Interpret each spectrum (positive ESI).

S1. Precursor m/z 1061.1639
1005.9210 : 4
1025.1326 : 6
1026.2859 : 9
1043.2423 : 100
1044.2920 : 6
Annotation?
Unknown. tR 76.1 min.

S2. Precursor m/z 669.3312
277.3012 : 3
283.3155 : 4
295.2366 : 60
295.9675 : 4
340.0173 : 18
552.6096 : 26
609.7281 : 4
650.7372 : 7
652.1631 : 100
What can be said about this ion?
Not annotated. tR 77.5 min.

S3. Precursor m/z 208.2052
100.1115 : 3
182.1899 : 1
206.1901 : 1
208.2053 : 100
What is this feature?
Ion formula C14H26N+; adduct and structure open. tR 78.0 min.
Peak assignments: 100.1115 C6H14N+; 182.1899 C12H24N+; 208.2053 precursor

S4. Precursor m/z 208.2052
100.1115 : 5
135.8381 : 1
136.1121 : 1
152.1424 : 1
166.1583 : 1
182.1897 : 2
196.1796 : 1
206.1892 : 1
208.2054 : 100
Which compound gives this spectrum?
Ion formula C14H26N+; adduct and structure open. tR 79.2 min.
Peak assignments: 100.1115 C6H14N+; 136.1121 C9H14N+; 152.1424 C10H18N+; 166.1583 C11H20N+; 182.1897 C12H24N+; 208.2054 precursor

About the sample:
Source: Homo sapiens
MS platform: LTQ Orbitrap Velos
Extract: MPLEx chloroform phase (lipids)
Treatment: icMERS-CoV infection
Material: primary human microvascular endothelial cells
Time: 24 h
Method: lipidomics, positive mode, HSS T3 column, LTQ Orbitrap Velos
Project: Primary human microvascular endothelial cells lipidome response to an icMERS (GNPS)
Keywords: omics, lipidomics, MERS-CoV
